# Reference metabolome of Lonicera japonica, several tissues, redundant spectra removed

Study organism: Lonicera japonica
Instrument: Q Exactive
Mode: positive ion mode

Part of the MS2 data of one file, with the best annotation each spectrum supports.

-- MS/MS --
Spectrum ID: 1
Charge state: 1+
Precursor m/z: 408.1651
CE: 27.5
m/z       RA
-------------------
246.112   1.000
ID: Ion formula C20H26NO8+; adduct and structure open. Confidence 0.99.
Peak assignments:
- 246.112 C14H16NO3+ (C6H10O5 lost)

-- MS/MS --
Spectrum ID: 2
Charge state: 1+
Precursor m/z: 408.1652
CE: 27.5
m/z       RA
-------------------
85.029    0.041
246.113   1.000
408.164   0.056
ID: C20H26NO8+; most likely C20H25NO8 as [M+H]+. No structure assigned. Confidence 0.97.
Peak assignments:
- 408.164 precursor
- 246.113 C14H16NO3+ (C6H10O5 lost)
- 85.029 C4H5O2+

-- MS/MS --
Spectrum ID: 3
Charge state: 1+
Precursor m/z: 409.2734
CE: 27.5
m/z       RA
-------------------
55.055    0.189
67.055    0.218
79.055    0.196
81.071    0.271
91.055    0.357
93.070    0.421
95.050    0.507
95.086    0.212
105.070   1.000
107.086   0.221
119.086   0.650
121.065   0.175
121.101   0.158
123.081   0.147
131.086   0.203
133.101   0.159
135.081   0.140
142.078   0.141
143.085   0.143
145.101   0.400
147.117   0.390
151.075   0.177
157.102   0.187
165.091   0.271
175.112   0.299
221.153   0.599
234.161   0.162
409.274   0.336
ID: Ion formula C27H37O3+; adduct and structure open. Confidence 0.99.
Peak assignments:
- 409.274 precursor
- 234.161 C15H22O2+•
- 221.153 C14H21O2+ (C13H16O lost)
- 175.112 C12H15O+
- 165.091 C10H13O2+
- 157.102 C12H13+
- 151.075 C9H11O2+
- 147.117 C11H15+
- 145.101 C11H13+
- 143.085 C11H11+
- 142.078 C11H10+•
- 135.081 C9H11O+
- 133.101 C10H13+
- 131.086 C10H11+
- 123.081 C8H11O+
- 121.101 C9H13+
- 121.065 C8H9O+
- 119.086 C9H11+
- 107.086 C8H11+
- 105.070 C8H9+
- 95.086 C7H11+
- 95.050 C6H7O+
- 93.070 C7H9+
- 91.055 C7H7+
- 81.071 C6H9+
- 79.055 C6H7+
- 67.055 C5H7+
- 55.055 C4H7+

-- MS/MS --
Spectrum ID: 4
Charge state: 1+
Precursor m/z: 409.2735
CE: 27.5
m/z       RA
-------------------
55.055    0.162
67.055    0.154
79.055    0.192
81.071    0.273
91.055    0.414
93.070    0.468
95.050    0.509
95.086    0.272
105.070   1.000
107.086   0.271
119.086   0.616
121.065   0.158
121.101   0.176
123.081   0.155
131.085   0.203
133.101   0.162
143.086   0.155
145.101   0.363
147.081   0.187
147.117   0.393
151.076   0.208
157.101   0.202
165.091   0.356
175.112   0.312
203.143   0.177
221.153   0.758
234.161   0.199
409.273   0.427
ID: Ion formula C27H37O3+; adduct and structure open. Likely class: Prenol lipids. Confidence 0.99.
Peak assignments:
- 409.273 precursor
- 234.161 C15H22O2+•
- 221.153 C14H21O2+ (C13H16O lost)
- 203.143 C14H19O+
- 175.112 C12H15O+
- 165.091 C10H13O2+
- 157.101 C12H13+
- 151.076 C9H11O2+
- 147.117 C11H15+
- 147.081 C10H11O+
- 145.101 C11H13+
- 143.086 C11H11+
- 133.101 C10H13+
- 131.085 C10H11+
- 123.081 C8H11O+
- 121.101 C9H13+
- 121.065 C8H9O+
- 119.086 C9H11+
- 107.086 C8H11+
- 105.070 C8H9+
- 95.086 C7H11+
- 95.050 C6H7O+
- 93.070 C7H9+
- 91.055 C7H7+
- 81.071 C6H9+
- 79.055 C6H7+
- 67.055 C5H7+
- 55.055 C4H7+

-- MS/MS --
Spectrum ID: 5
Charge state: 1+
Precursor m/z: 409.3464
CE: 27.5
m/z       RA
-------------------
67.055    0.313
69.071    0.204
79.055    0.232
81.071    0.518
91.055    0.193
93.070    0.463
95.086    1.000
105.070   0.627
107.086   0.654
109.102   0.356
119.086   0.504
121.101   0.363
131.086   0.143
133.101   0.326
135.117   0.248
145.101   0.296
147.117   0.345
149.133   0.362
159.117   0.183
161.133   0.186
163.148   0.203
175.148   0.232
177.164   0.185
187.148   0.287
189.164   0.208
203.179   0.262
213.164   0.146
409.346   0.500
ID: Ion formula C29H45O+; adduct and structure open. Confidence 1.00.
Peak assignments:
- 409.346 precursor
- 213.164 C16H21+ (C13H24O lost)
- 203.179 C15H23+
- 189.164 C14H21+
- 187.148 C14H19+
- 177.164 C13H21+
- 175.148 C13H19+
- 163.148 C12H19+
- 161.133 C12H17+
- 159.117 C12H15+
- 149.133 C11H17+
- 147.117 C11H15+
- 145.101 C11H13+
- 135.117 C10H15+
- 133.101 C10H13+
- 131.086 C10H11+
- 121.101 C9H13+
- 119.086 C9H11+
- 109.102 C8H13+
- 107.086 C8H11+
- 105.070 C8H9+
- 95.086 C7H11+
- 93.070 C7H9+
- 91.055 C7H7+
- 81.071 C6H9+
- 79.055 C6H7+
- 69.071 C5H9+
- 67.055 C5H7+

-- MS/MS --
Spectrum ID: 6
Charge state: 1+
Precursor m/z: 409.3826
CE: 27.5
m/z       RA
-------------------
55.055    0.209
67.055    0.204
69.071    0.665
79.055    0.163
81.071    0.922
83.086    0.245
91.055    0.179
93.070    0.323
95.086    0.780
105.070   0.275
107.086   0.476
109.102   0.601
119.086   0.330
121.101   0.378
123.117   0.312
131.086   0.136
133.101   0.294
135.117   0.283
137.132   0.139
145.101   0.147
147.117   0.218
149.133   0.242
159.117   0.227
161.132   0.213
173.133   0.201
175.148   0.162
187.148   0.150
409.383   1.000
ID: Ion formula C30H49+; adduct and structure open. Confidence 1.00.
Peak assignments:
- 409.383 precursor
- 187.148 C14H19+
- 175.148 C13H19+
- 173.133 C13H17+
- 161.132 C12H17+
- 159.117 C12H15+
- 149.133 C11H17+
- 147.117 C11H15+
- 145.101 C11H13+
- 137.132 C10H17+
- 135.117 C10H15+
- 133.101 C10H13+
- 131.086 C10H11+
- 123.117 C9H15+
- 121.101 C9H13+
- 119.086 C9H11+
- 109.102 C8H13+
- 107.086 C8H11+
- 105.070 C8H9+
- 95.086 C7H11+
- 93.070 C7H9+
- 91.055 C7H7+
- 83.086 C6H11+
- 81.071 C6H9+
- 79.055 C6H7+
- 69.071 C5H9+
- 67.055 C5H7+
- 55.055 C4H7+

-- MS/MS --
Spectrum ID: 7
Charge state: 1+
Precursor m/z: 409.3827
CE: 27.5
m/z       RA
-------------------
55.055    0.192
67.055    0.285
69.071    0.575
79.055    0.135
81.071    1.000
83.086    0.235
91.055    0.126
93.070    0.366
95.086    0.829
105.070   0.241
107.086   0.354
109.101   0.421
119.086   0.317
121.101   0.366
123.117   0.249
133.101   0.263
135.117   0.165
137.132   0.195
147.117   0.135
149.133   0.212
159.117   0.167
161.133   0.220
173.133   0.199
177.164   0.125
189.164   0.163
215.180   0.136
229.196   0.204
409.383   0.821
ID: Ion formula C30H49+; adduct and structure open. Likely class: Steroids and steroid derivatives. Confidence 0.99.
Peak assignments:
- 409.383 precursor
- 229.196 C17H25+ (C13H24 lost)
- 215.180 C16H23+ (C14H26 lost)
- 189.164 C14H21+
- 177.164 C13H21+
- 173.133 C13H17+
- 161.133 C12H17+
- 159.117 C12H15+
- 149.133 C11H17+
- 147.117 C11H15+
- 137.132 C10H17+
- 135.117 C10H15+
- 133.101 C10H13+
- 123.117 C9H15+
- 121.101 C9H13+
- 119.086 C9H11+
- 109.101 C8H13+
- 107.086 C8H11+
- 105.070 C8H9+
- 95.086 C7H11+
- 93.070 C7H9+
- 91.055 C7H7+
- 83.086 C6H11+
- 81.071 C6H9+
- 79.055 C6H7+
- 69.071 C5H9+
- 67.055 C5H7+
- 55.055 C4H7+

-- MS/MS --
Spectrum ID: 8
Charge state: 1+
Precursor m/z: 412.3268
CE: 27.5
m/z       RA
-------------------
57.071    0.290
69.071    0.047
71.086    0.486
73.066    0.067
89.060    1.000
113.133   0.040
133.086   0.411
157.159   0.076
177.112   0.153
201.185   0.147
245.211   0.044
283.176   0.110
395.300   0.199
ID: C20H46NO7+; most likely C20H42O7 as [M+NH4]+. No structure assigned. Likely class: Organooxygen compounds. Confidence 0.98.
Chance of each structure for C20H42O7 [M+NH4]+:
- CCCCCCCCOCCOCCOCCOCCOCCOCCO (0.47)
- CCCCC(CC)COCCOCCOCCOCCOCCOCCO (0.04)
- not listed (0.49)
Peak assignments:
- 395.300 C20H43O7+ (NH3 lost)
- 283.176 C12H27O7+ (C8H19N lost)
- 201.185 C12H25O2+
- 177.112 C8H17O4+
- 157.159 C10H21O+
- 133.086 C6H13O3+
- 113.133 C8H17+
- 89.060 C4H9O2+
- 73.066 C4H9O+
- 71.086 C5H11+
- 69.071 C5H9+
- 57.071 C4H9+

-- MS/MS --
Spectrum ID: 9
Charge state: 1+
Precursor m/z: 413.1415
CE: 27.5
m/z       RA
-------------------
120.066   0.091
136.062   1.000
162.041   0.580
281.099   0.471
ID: C15H20N6O8, seen as [M+H]+. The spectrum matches N6-Threonylcarbamoyladenosine, CC(O)C(NC(=O)Nc1ncnc2c1ncn2C1OC(CO)C(O)C1O)C(=O)O (MSI level 2). Belongs to Nucleosides, nucleotides, and analogues > Purine nucleosides.
Peak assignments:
- 136.062 C5H6N5+ protonated adenine
- 120.066 C4H10NO3+

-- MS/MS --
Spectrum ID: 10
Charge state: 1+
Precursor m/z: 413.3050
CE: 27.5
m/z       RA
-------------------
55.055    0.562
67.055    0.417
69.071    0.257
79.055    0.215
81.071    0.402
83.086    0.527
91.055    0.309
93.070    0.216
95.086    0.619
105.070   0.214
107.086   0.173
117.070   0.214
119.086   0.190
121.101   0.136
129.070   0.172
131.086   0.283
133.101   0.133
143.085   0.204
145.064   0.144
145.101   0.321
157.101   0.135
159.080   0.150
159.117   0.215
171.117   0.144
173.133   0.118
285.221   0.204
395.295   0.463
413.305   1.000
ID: Ion formula C27H41O3+; adduct and structure open. Confidence 1.00.
Peak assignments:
- 413.305 precursor
- 395.295 C27H39O2+ (H2O lost)
- 173.133 C13H17+
- 171.117 C13H15+
- 159.117 C12H15+
- 159.080 C11H11O+
- 157.101 C12H13+
- 145.101 C11H13+
- 145.064 C10H9O+
- 143.085 C11H11+
- 133.101 C10H13+
- 131.086 C10H11+
- 129.070 C10H9+
- 121.101 C9H13+
- 119.086 C9H11+
- 117.070 C9H9+
- 107.086 C8H11+
- 105.070 C8H9+
- 95.086 C7H11+
- 93.070 C7H9+
- 91.055 C7H7+
- 83.086 C6H11+
- 81.071 C6H9+
- 79.055 C6H7+
- 69.071 C5H9+
- 67.055 C5H7+
- 55.055 C4H7+

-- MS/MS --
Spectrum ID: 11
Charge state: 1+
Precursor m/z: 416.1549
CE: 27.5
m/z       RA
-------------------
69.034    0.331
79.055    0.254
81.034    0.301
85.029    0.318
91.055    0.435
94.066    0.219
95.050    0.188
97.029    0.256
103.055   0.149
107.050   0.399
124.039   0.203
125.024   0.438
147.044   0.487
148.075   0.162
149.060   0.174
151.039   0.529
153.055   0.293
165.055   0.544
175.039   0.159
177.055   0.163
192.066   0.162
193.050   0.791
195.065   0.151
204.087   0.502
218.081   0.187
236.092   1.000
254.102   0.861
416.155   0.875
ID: Ion formula C18H26NO10+; adduct and structure open. Confidence 0.92.
Peak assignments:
- 416.155 precursor
- 254.102 C12H16NO5+ (C6H10O5 lost)
- 236.092 C12H14NO4+ (C6H12O6 lost)
- 218.081 C12H12NO3+ (C6H14O7 lost)
- 204.087 C8H14NO5+
- 195.065 C10H11O4+
- 193.050 C10H9O4+
- 192.066 C10H10NO3+
- 177.055 C10H9O3+
- 175.039 C10H7O3+
- 165.055 C9H9O3+
- 153.055 C8H9O3+
- 151.039 C8H7O3+
- 149.060 C9H9O2+
- 148.075 C9H10NO+
- 147.044 C9H7O2+
- 125.024 C6H5O3+
- 124.039 C6H6NO2+
- 107.050 C7H7O+
- 103.055 C8H7+
- 97.029 C5H5O2+
- 95.050 C6H7O+
- 94.066 C6H8N+
- 91.055 C7H7+
- 85.029 C4H5O2+
- 81.034 C5H5O+
- 79.055 C6H7+
- 69.034 C4H5O+

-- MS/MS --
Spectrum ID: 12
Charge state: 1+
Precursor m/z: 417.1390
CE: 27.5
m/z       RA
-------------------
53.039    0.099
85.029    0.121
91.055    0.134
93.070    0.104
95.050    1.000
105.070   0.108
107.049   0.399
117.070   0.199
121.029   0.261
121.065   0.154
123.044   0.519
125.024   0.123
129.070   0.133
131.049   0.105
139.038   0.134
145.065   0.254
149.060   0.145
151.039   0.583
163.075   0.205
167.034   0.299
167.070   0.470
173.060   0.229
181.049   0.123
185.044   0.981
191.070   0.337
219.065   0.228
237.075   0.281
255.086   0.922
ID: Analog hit: 8-Epi-kingsidic acid | CC1OC(=O)CC2C(C(=O)O)=COC(OC3OC(CO)C(O)C(O)C3O)C12 | [M+H]+ | delta +26.0157 | +C2H2. Formula C18H24O11, [M+H]+. The link is tentative.
Peak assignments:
- 255.086 C12H15O6+ (C6H10O5 lost)
- 237.075 C12H13O5+ (C6H12O6 lost)
- 219.065 C12H11O4+ (C6H14O7 lost)
- 191.070 C11H11O3+
- 173.060 C11H9O2+
- 167.070 C9H11O3+
- 167.034 C8H7O4+
- 163.075 C10H11O2+
- 151.039 C8H7O3+
- 149.060 C9H9O2+
- 145.065 C10H9O+
- 131.049 C9H7O+
- 125.024 C6H5O3+
- 123.044 C7H7O2+
- 121.065 C8H9O+
- 121.029 C7H5O2+
- 117.070 C9H9+
- 107.049 C7H7O+
- 105.070 C8H9+
- 95.050 C6H7O+
- 93.070 C7H9+
- 91.055 C7H7+
- 85.029 C4H5O2+
- 53.039 C4H5+

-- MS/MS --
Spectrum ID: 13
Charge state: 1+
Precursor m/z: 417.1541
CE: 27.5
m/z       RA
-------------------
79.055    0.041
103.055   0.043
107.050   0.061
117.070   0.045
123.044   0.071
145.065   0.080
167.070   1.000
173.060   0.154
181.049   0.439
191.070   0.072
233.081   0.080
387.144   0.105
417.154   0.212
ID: Ion formula C22H25O8+; adduct and structure open. Confidence 0.99.
Chance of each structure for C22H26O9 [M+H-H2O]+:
- Ciwujiatone, COc1cc(C(=O)C2COC(c3cc(OC)c(O)c(OC)c3)C2CO)cc(OC)c1O (0.34)
- not listed (0.66)
Peak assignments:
- 417.154 precursor
- 387.144 C21H23O7+ (CH2O lost)
- 233.081 C13H13O4+ (C9H12O4 lost)
- 191.070 C11H11O3+
- 181.049 C9H9O4+
- 173.060 C11H9O2+
- 167.070 C9H11O3+
- 145.065 C10H9O+
- 123.044 C7H7O2+
- 117.070 C9H9+
- 107.050 C7H7O+
- 103.055 C8H7+
- 79.055 C6H7+

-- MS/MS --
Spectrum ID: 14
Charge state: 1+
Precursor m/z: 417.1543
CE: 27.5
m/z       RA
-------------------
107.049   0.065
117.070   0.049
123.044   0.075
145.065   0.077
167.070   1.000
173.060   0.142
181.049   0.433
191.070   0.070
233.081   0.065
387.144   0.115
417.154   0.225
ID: Ion formula C22H25O8+; adduct and structure open. Confidence 0.99.
Chance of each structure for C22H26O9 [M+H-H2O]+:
- Ciwujiatone, COc1cc(C(=O)C2COC(c3cc(OC)c(O)c(OC)c3)C2CO)cc(OC)c1O (0.34)
- not listed (0.66)
Peak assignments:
- 417.154 precursor
- 387.144 C21H23O7+ (CH2O lost)
- 233.081 C13H13O4+ (C9H12O4 lost)
- 191.070 C11H11O3+
- 181.049 C9H9O4+
- 173.060 C11H9O2+
- 167.070 C9H11O3+
- 145.065 C10H9O+
- 123.044 C7H7O2+
- 117.070 C9H9+
- 107.049 C7H7O+

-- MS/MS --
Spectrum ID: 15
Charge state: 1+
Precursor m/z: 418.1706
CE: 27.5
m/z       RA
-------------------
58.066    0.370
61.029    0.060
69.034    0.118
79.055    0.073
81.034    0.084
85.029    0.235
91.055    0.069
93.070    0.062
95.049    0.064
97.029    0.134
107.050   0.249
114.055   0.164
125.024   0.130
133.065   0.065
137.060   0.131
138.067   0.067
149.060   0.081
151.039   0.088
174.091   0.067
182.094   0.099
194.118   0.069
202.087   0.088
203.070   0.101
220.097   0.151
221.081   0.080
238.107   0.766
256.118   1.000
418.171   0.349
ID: C18H28NO10+; most likely C18H27NO10 as [M+H]+. No structure assigned. Confidence 0.95.
Peak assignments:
- 418.171 precursor
- 256.118 C12H18NO5+ (C6H10O5 lost)
- 238.107 C12H16NO4+ (C6H12O6 lost)
- 221.081 C12H13O4+ (C6H15NO6 lost)
- 220.097 C12H14NO3+ (C6H14O7 lost)
- 203.070 C12H11O3+
- 202.087 C12H12NO2+
- 194.118 C11H16NO2+
- 174.091 C11H12NO+
- 151.039 C8H7O3+
- 149.060 C9H9O2+
- 137.060 C8H9O2+
- 133.065 C9H9O+
- 125.024 C6H5O3+
- 114.055 C5H8NO2+
- 107.050 C7H7O+
- 97.029 C5H5O2+
- 95.049 C6H7O+
- 93.070 C7H9+
- 91.055 C7H7+
- 85.029 C4H5O2+
- 81.034 C5H5O+
- 79.055 C6H7+
- 69.034 C4H5O+
- 61.029 C2H5O2+
- 58.066 C3H8N+

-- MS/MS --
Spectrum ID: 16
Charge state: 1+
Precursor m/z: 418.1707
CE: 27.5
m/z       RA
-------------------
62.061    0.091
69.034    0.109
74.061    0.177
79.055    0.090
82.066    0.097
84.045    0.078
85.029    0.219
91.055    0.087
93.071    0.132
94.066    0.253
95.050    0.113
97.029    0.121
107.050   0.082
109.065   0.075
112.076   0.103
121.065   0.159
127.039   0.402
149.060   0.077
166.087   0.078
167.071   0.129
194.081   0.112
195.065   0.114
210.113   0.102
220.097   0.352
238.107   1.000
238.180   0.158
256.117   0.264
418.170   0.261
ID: Ion formula C18H28NO10+; adduct and structure open. Confidence 0.97.
Peak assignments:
- 418.170 precursor
- 238.107 C12H16NO4+ (C6H12O6 lost)
- 220.097 C12H14NO3+ (C6H14O7 lost)
- 210.113 C11H16NO3+
- 195.065 C10H11O4+
- 194.081 C10H12NO3+
- 167.071 C9H11O3+
- 166.087 C9H12NO2+
- 149.060 C9H9O2+
- 127.039 C6H7O3+
- 121.065 C8H9O+
- 112.076 C6H10NO+
- 109.065 C7H9O+
- 107.050 C7H7O+
- 97.029 C5H5O2+
- 95.050 C6H7O+
- 94.066 C6H8N+
- 93.071 C7H9+
- 91.055 C7H7+
- 85.029 C4H5O2+
- 84.045 C4H6NO+
- 82.066 C5H8N+
- 79.055 C6H7+
- 74.061 C3H8NO+
- 69.034 C4H5O+
- 62.061 C2H8NO+

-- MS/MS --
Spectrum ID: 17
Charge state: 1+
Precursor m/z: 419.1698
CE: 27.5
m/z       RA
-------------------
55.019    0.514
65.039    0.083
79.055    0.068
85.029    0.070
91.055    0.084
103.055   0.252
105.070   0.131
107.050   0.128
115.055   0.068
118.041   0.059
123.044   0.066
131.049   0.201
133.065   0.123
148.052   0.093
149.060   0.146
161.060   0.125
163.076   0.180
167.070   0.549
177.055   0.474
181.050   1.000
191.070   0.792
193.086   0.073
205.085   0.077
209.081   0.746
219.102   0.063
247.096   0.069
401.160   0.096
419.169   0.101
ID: Ion formula C22H27O8+; adduct and structure open. Confidence 1.00.
Chance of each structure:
- syringaresinol, COc1cc(C2OCC3C(c4cc(OC)c(O)c(OC)c4)OCC23)cc(OC)c1O as [M+H]+ (0.14)
- COc1cc(C(O)C(CO)Oc2c(OC)cc(C=CCO)cc2OC)cc(OC)c1O as [M+H-H2O]+ (0.04)
- COc1cc(C2OC(c3cc(OC)c(O)c(OC)c3)C(CO)C2CO)cc(OC)c1O as [M+H-H2O]+ (0.04)
- not listed (0.78)
Peak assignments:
- 419.169 precursor
- 401.160 C22H25O7+ (H2O lost)
- 219.102 C13H15O3+
- 209.081 C11H13O4+
- 193.086 C11H13O3+
- 191.070 C11H11O3+
- 181.050 C9H9O4+
- 177.055 C10H9O3+
- 167.070 C9H11O3+
- 163.076 C10H11O2+
- 161.060 C10H9O2+
- 149.060 C9H9O2+
- 133.065 C9H9O+
- 131.049 C9H7O+
- 123.044 C7H7O2+
- 115.055 C9H7+
- 107.050 C7H7O+
- 105.070 C8H9+
- 103.055 C8H7+
- 91.055 C7H7+
- 85.029 C4H5O2+
- 79.055 C6H7+
- 65.039 C5H5+
- 55.019 C3H3O+

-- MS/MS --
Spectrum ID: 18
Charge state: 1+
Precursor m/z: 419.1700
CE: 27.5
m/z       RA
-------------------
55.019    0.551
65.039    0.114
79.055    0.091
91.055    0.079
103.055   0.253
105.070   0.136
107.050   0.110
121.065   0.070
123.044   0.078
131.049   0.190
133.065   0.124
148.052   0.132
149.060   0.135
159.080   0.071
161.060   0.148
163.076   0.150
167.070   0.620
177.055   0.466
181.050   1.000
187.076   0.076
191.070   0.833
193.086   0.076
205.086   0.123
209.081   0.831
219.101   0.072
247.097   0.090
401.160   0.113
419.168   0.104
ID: Ion formula C22H27O8+; adduct and structure open. Confidence 1.00.
Chance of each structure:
- syringaresinol, COc1cc(C2OCC3C(c4cc(OC)c(O)c(OC)c4)OCC23)cc(OC)c1O as [M+H]+ (0.14)
- COc1cc(C(O)C(CO)Oc2c(OC)cc(C=CCO)cc2OC)cc(OC)c1O as [M+H-H2O]+ (0.04)
- COc1cc(C2OC(c3cc(OC)c(O)c(OC)c3)C(CO)C2CO)cc(OC)c1O as [M+H-H2O]+ (0.04)
- not listed (0.78)
Peak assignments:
- 419.168 precursor
- 401.160 C22H25O7+ (H2O lost)
- 247.097 C14H15O4+ (C8H12O4 lost)
- 209.081 C11H13O4+
- 205.086 C12H13O3+
- 193.086 C11H13O3+
- 191.070 C11H11O3+
- 187.076 C12H11O2+
- 181.050 C9H9O4+
- 177.055 C10H9O3+
- 167.070 C9H11O3+
- 163.076 C10H11O2+
- 161.060 C10H9O2+
- 159.080 C11H11O+
- 149.060 C9H9O2+
- 148.052 C9H8O2+•
- 133.065 C9H9O+
- 131.049 C9H7O+
- 123.044 C7H7O2+
- 121.065 C8H9O+
- 107.050 C7H7O+
- 105.070 C8H9+
- 103.055 C8H7+
- 91.055 C7H7+
- 79.055 C6H7+
- 65.039 C5H5+
- 55.019 C3H3O+

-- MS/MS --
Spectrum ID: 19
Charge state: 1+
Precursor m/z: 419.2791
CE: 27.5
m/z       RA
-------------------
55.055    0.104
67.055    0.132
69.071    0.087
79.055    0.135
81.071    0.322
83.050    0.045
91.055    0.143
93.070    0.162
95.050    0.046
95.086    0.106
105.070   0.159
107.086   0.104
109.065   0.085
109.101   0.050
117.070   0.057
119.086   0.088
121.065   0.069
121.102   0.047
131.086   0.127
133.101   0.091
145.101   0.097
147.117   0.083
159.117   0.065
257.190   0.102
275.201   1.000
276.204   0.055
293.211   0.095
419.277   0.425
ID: Ion formula C25H39O5+; adduct and structure open. Confidence 0.99.
Peak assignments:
- 419.277 precursor
- 293.211 C18H29O3+ (C7H10O2 lost)
- 275.201 C18H27O2+ (C7H12O3 lost)
- 257.190 C18H25O+ (C7H14O4 lost)
- 159.117 C12H15+
- 147.117 C11H15+
- 145.101 C11H13+
- 133.101 C10H13+
- 131.086 C10H11+
- 121.102 C9H13+
- 121.065 C8H9O+
- 119.086 C9H11+
- 117.070 C9H9+
- 109.101 C8H13+
- 109.065 C7H9O+
- 107.086 C8H11+
- 105.070 C8H9+
- 95.086 C7H11+
- 95.050 C6H7O+
- 93.070 C7H9+
- 91.055 C7H7+
- 83.050 C5H7O+
- 81.071 C6H9+
- 79.055 C6H7+
- 69.071 C5H9+
- 67.055 C5H7+
- 55.055 C4H7+

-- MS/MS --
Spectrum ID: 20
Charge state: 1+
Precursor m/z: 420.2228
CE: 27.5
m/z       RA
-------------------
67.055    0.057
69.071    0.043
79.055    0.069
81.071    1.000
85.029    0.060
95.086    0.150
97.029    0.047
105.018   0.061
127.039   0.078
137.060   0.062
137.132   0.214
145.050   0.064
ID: C19H34NO9+; most likely C19H30O9 as [M+NH4]+. No structure assigned. Confidence 0.96.
Chance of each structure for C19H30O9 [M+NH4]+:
- C=CC(C)(CCC=C(C)C)OC1OC(COC(=O)CC(=O)O)C(O)C(O)C1O (0.44)
- CC(C)=CCCC(C)=CCOC1OC(COC(=O)CC(=O)O)C(O)C(O)C1O (0.33)
- not listed (0.23)
Peak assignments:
- 145.050 C6H9O4+
- 137.132 C10H17+
- 137.060 C8H9O2+
- 127.039 C6H7O3+
- 105.018 C3H5O4+
- 97.029 C5H5O2+
- 95.086 C7H11+
- 85.029 C4H5O2+
- 81.071 C6H9+
- 79.055 C6H7+
- 69.071 C5H9+
- 67.055 C5H7+
